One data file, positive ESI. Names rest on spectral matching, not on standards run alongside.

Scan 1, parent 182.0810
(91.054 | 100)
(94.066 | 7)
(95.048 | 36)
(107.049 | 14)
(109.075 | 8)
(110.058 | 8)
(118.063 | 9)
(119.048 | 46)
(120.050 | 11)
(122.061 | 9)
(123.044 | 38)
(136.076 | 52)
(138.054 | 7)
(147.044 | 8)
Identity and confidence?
C9H11NO3, [M+H]+: Tyrosine or an isomer (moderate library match). NC(Cc1ccc(O)cc1)C(=O)O Could also be 3-Hydroxyphenylalanine (NC(Cc1cccc(O)c1)C(=O)O). Retention time: 0.3 min.
Peak assignments: 91.054 C7H7+; 95.048 C6H7O+; 119.048 C8H7O+; 123.044 C7H7O2+; 136.076 C8H10NO+; 147.044 C9H7O2+

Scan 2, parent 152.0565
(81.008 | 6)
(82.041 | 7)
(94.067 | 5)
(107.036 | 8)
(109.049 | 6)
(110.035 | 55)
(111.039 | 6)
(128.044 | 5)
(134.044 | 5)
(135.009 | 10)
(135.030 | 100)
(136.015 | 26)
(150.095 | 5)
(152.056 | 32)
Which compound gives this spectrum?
The ion is C5H6N5O+. Retention time: 0.4 min.
Peak assignments: 81.008 C3HN2O+; 82.041 C3H4N3+; 107.036 C4H3N4+; 110.035 C4H4N3O+; 135.030 C5H3N4O+; 152.056 C5H6N5O+ precursor

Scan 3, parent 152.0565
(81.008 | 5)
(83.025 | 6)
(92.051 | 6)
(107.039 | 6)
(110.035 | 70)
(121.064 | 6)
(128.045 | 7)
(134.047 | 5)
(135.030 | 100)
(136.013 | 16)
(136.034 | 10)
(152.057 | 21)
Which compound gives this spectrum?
guanine, C5H5N5O, [M+H]+, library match (level 2). SMILES Nc1nc(=O)c2[nH]cnc2[nH]1. Compound class: Organoheterocyclic compounds > Imidazopyrimidines. Retention time: 0.4 min.
Peak assignments: 110.035 C4H4N3O+; 134.047 C5H4N5+; 135.030 C5H3N4O+; 152.057 C5H6N5O+ precursor

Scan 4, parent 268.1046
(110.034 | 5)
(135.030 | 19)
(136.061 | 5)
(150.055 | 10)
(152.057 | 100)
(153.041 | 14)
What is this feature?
Ion C10H14N5O4+, likely [M+H]+ of C10H13N5O4; structure open. Class: Purine nucleosides. Retention time: 0.4 min.
Ranked candidates for C10H13N5O4 [M+H]+: 2'-Deoxyguanosine, N=c1nc(O)c2ncn(C3CC(O)C(CO)O3)c2[nH]1, p=30%; Nc1nc(=O)c2ncn(C3OC(CO)CC3O)c2[nH]1, p=6%; none of these, p=64%
Peak assignments: 110.034 C4H4N3O+; 135.030 C5H3N4O+; 136.061 C5H6N5+; 150.055 C8H8NO2+; 152.057 C5H6N5O+; 153.041 C5H5N4O2+

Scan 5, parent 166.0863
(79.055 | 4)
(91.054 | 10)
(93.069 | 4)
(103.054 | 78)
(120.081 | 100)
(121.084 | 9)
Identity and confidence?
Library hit: Phenylalanine; C9H11NO2; [M+H]+; c1cccc(CC(N)C(=O)O)c1. A positional isomer or stereoisomer could give the same spectrum. Compound class: Organic acids and derivatives > Carboxylic acids and derivatives. Retention time: 0.5 min.
Peak assignments: 79.055 C6H7+; 91.054 C7H7+ benzyl/tropylium; 103.054 C8H7+; 120.081 C8H10N+ phenylalanine immonium

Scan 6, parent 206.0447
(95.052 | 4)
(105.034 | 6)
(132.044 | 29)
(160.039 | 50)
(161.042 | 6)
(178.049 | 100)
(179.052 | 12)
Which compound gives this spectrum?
[M+H]+ of xanthurenic acid (C10H7NO4); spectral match. O=C(O)c1cc(O)c2cccc(O)c2n1. Class: Organoheterocyclic compounds / Quinolines and derivatives. Retention time: 0.9 min.
Peak assignments: 132.044 C8H6NO+; 160.039 C9H6NO2+; 178.049 C9H8NO3+

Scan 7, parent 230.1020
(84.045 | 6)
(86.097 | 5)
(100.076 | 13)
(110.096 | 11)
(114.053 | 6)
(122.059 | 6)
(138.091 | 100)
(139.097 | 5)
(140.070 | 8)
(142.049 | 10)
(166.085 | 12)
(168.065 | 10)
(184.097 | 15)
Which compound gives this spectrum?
Ion C10H16NO5+, likely [M+H]+ of C10H15NO5; structure open. Class: Carboxylic acids and derivatives. Retention time: 1.0 min.
Ranked candidates for C10H15NO5 [M+H]+: O=C(O)CCCCN1C(=O)CCC1C(=O)O (in silico), p=17%; CC(C)C(C(=O)O)N1C(=O)CCC1C(=O)O (in silico), p=4%; none of these, p=79%
Peak assignments: 84.045 C4H6NO+; 86.097 C5H12N+; 100.076 C5H10NO+; 110.096 C7H12N+; 122.059 C7H8NO+; 138.091 C8H12NO+; 140.070 C7H10NO2+; 142.049 C6H8NO3+; 168.065 C8H10NO3+; 184.097 C9H14NO3+

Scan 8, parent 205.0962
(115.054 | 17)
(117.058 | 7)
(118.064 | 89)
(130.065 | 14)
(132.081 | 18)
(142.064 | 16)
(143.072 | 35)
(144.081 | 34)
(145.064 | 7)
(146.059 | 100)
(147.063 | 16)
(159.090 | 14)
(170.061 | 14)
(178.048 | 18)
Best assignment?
C11H12N2O2, seen as [M+H]+. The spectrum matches Tryptophan, c1ccc2[nH]cc(CC(N)C(=O)O)c2c1 (MSI level 2). Compound class: Organoheterocyclic compounds / Indoles and derivatives. Retention time: 1.1 min.
Peak assignments: 115.054 C9H7+; 118.064 C8H8N+; 130.065 C9H8N+ indolylmethyl (quinolinium); 132.081 C9H10N+; 142.064 C10H8N+; 144.081 C10H10N+; 146.059 C9H8NO+; 170.061 C11H8NO+

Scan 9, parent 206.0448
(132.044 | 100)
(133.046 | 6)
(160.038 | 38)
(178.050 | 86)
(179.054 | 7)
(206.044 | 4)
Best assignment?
Level 2: xanthurenic acid | C10H7NO4 | [M+H]+ | O=C(O)c1cc(O)c2cccc(O)c2n1. Retention time: 1.3 min.
Peak assignments: 132.044 C8H6NO+; 178.050 C9H8NO3+; 206.044 C10H8NO4+ precursor

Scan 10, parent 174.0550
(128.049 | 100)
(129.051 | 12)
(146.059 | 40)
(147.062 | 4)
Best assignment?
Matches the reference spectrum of 2-quinolinecarboxylic acid. Formula C10H7NO2, ion [M+H]+, structure O=C(O)c1ccc2ccccc2n1. Retention time: 1.4 min.
Peak assignments: 128.049 C9H6N+; 146.059 C9H8NO+

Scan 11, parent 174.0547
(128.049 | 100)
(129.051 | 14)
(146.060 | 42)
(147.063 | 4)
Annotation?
The ion is C10H8NO2+. Class: Indoles and derivatives. Retention time: 1.4 min.
Ranked candidates for C10H9NO3 [M+H-H2O]+: (2-oxo-2,3-dihydro-1H-indol-3-yl)acetic acid, O=C(O)CC1C(O)=Nc2ccccc21, p=30%; none of these, p=70%
Peak assignments: 128.049 C9H6N+; 146.060 C9H8NO+

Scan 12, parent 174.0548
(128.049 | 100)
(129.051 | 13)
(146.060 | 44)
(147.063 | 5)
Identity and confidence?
The ion is C10H8NO2+. Class: Indoles and derivatives. Retention time: 1.5 min.
Ranked candidates for C10H9NO3 [M+H-H2O]+: (2-oxo-2,3-dihydro-1H-indol-3-yl)acetic acid, O=C(O)CC1C(O)=Nc2ccccc21, p=30%; none of these, p=70%
Peak assignments: 128.049 C9H6N+; 146.060 C9H8NO+

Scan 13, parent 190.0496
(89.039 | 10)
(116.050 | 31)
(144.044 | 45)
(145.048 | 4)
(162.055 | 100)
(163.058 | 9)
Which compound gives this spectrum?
Neutral formula C10H7NO3 ([M+H]+); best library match Kynurenic acid, SMILES O=C(O)c1cc(=O)c2ccccc2[nH]1. Ambiguous: 1-oxo-1,2-dihydroisoquinoline-3-carboxylic acid (O=C(O)c1cc2ccccc2c(=O)[nH]1) fits too. Retention time: 1.5 min.
Peak assignments: 89.039 C7H5+; 116.050 C8H6N+; 144.044 C9H6NO+; 162.055 C9H8NO2+

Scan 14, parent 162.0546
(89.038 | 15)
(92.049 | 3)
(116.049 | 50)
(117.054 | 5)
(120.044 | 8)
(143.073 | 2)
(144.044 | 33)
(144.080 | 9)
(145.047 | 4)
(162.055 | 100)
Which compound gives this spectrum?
The ion is C9H8NO2+. May be an in-source fragment. Retention time: 1.5 min.
Peak assignments: 89.038 C7H5+; 92.049 C6H6N+; 116.049 C8H6N+; 120.044 C7H6NO+; 144.044 C9H6NO+; 162.055 C9H8NO2+ precursor

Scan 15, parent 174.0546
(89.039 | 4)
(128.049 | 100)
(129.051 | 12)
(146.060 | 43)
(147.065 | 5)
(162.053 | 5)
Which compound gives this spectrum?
The ion is C10H8NO2+. Class: Indoles and derivatives. Retention time: 1.6 min.
Ranked candidates for C10H9NO3 [M+H-H2O]+: (2-oxo-2,3-dihydro-1H-indol-3-yl)acetic acid, O=C(O)CC1C(O)=Nc2ccccc21, p=30%; none of these, p=70%
Peak assignments: 89.039 C7H5+; 128.049 C9H6N+; 146.060 C9H8NO+

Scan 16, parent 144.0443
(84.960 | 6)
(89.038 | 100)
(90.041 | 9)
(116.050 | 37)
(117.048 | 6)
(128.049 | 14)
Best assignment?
The ion is C9H6NO+. Retention time: 1.6 min.
Peak assignments: 89.038 C7H5+; 116.050 C8H6N+

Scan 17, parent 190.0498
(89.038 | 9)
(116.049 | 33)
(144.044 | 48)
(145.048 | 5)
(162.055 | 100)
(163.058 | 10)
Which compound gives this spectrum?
C10H7NO3, seen as [M+H]+. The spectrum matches Kynurenic acid, O=C(O)c1cc(=O)c2ccccc2[nH]1 (MSI level 2). The spectrum does not separate it from 1-oxo-1,2-dihydroisoquinoline-3-carboxylic acid (O=C(O)c1cc2ccccc2c(=O)[nH]1). Retention time: 2.1 min.
Peak assignments: 89.038 C7H5+; 116.049 C8H6N+; 144.044 C9H6NO+; 162.055 C9H8NO2+

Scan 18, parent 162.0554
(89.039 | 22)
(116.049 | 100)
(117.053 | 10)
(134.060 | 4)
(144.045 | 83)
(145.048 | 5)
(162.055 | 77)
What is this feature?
Ion C9H8NO2+, likely [M+H]+ of C9H7NO2; structure open. Retention time: 2.7 min.
Ranked candidates for C9H7NO2 [M+H]+: 2,4-Quinolinediol, Oc1cc(O)c2ccccc2n1, p=11%; 2,8-Quinolinediol, O=c1ccc2cccc(O)c2[nH]1, p=6%; quinoline-2,6-diol, Oc1ccc2nc(O)ccc2c1, p=4%; 7-hydroxy-1H-quinolin-2-one, O=c1ccc2ccc(O)cc2[nH]1, p=4%; none of these, p=75%
Peak assignments: 89.039 C7H5+; 116.049 C8H6N+; 134.060 C8H8NO+; 144.045 C9H6NO+; 162.055 C9H8NO2+ precursor

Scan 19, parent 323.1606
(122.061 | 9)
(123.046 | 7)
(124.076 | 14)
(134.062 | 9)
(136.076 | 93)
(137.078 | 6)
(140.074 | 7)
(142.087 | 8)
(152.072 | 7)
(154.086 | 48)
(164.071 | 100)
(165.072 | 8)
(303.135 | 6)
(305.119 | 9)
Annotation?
The ion is C16H23N2O5+. Retention time: 2.8 min.
Peak assignments: 122.061 C7H8NO+; 124.076 C7H10NO+; 136.076 C8H10NO+; 142.087 C7H12NO2+; 152.072 C8H10NO2+; 154.086 C8H12NO2+; 164.071 C9H10NO2+

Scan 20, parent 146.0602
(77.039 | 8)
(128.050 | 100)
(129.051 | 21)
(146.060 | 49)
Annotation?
The ion is C9H8NO+. Class: Isoquinolines and derivatives. Retention time: 3.0 min.
Peak assignments: 77.039 C6H5+; 128.050 C9H6N+; 146.060 C9H8NO+ precursor

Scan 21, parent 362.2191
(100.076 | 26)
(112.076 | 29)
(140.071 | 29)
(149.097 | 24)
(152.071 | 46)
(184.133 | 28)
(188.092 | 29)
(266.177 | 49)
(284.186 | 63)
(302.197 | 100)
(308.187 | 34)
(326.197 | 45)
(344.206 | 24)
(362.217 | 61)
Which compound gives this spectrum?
Ion C17H32NO7+, likely [M+H]+ of C17H31NO7; structure open. Retention time: 3.1 min.
Peak assignments: 100.076 C5H10NO+; 112.076 C6H10NO+; 140.071 C7H10NO2+; 149.097 C10H13O+; 152.071 C8H10NO2+; 184.133 C10H18NO2+; 188.092 C8H14NO4+; 266.177 C15H24NO3+; 284.186 C15H26NO4+; 302.197 C15H28NO5+; 308.187 C17H26NO4+; 326.197 C17H28NO5+; 344.206 C17H30NO6+; 362.217 C17H32NO7+ precursor

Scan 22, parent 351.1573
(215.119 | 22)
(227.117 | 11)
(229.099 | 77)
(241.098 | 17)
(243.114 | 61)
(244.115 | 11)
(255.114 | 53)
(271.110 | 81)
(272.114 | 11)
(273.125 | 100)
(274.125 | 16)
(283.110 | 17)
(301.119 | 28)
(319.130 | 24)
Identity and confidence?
Ion C17H23N2O6+, likely [M+H]+ of C17H22N2O6; structure open. Retention time: 3.2 min.
Peak assignments: 215.119 C13H15N2O+; 227.117 C14H15N2O+; 229.099 C13H13N2O2+; 241.098 C14H13N2O2+; 243.114 C14H15N2O2+; 255.114 C15H15N2O2+; 271.110 C15H15N2O3+; 273.125 C15H17N2O3+; 283.110 C16H15N2O3+; 301.119 C16H17N2O4+; 319.130 C16H19N2O5+

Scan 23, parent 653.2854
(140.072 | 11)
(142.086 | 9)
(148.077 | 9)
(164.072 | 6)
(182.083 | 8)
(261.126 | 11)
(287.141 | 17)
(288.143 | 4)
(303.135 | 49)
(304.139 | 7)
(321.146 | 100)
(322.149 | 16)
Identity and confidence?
C36H40F3N2O6+ fits the precursor and fragments; [M+H]+ of C36H39F3N2O6. Structure not assigned. Retention time: 3.2 min.
Peak assignments: 142.086 C7H12NO2+; 148.077 C6H11FNO2+; 164.072 C6H11FNO3+; 182.083 C6H13FNO4+

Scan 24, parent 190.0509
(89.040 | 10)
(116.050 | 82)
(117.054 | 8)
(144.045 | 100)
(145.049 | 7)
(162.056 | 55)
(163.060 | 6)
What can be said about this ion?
Neutral formula C10H7NO3 ([M+H]+); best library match Kynurenic acid, SMILES O=C(O)c1cc(=O)c2ccccc2[nH]1. Belongs to Quinolines and derivatives. Retention time: 3.4 min.
Peak assignments: 89.040 C7H5+; 116.050 C8H6N+; 144.045 C9H6NO+; 162.056 C9H8NO2+

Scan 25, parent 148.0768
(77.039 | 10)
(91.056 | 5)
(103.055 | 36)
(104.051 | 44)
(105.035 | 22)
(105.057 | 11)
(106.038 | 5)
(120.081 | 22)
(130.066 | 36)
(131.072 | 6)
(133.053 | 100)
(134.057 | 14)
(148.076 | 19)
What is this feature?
Level 2: 3-methyl-2-oxindole | C9H9NO | [M+H]+ | CC1C(=O)Nc2ccccc21 Alternative with the same formula: Cc1c(O)[nH]c2ccccc12. Retention time: 3.5 min.
Peak assignments: 77.039 C6H5+; 91.056 C7H7+; 103.055 C8H7+; 104.051 C7H6N+; 105.035 C7H5O+; 120.081 C8H10N+; 130.066 C9H8N+; 133.053 C8H7NO+•; 148.076 C9H10NO+ precursor

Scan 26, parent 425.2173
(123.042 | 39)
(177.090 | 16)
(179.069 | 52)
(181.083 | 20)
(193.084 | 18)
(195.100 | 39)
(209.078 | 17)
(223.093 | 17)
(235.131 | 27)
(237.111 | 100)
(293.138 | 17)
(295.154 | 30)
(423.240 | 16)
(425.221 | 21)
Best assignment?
Ion C20H34NaO8+, likely [M+Na]+ of C20H34O8; structure open. Retention time: 11.4 min.
Peak assignments: 123.042 C5H8NaO2+; 177.090 C9H14NaO2+; 181.083 C8H14NaO3+; 193.084 C9H14NaO3+; 195.100 C9H16NaO3+; 209.078 C9H14NaO4+; 223.093 C10H16NaO4+; 235.131 C12H20NaO3+; 293.138 C14H22NaO5+

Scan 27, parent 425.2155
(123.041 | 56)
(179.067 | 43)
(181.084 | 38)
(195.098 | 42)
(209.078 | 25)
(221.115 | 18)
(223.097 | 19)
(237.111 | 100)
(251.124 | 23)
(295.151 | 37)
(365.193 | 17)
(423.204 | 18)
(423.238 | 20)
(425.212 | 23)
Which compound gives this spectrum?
Ion C20H34NaO8+, likely [M+Na]+ of C20H34O8; structure open. Retention time: 11.9 min.
Peak assignments: 123.041 C5H8NaO2+; 179.067 C8H12NaO3+; 181.084 C8H14NaO3+; 195.098 C9H16NaO3+; 209.078 C9H14NaO4+; 221.115 C11H18NaO3+; 223.097 C12H15O4+; 251.124 C12H20NaO4+; 295.151 C14H24NaO5+; 365.193 C18H30NaO6+; 425.212 C20H34NaO8+ precursor

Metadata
Species: Ceratotherium simum simum
Instrument: maXis
Preparation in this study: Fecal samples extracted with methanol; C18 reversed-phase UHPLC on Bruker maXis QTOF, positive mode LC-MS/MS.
Sample metadata: material: feces; extract: methanol; method: C18 UHPLC, Bruker maXis QTOF, positive mode
Study: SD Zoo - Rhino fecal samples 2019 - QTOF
Tags: rhino, transition, fecal metabolome
MassIVE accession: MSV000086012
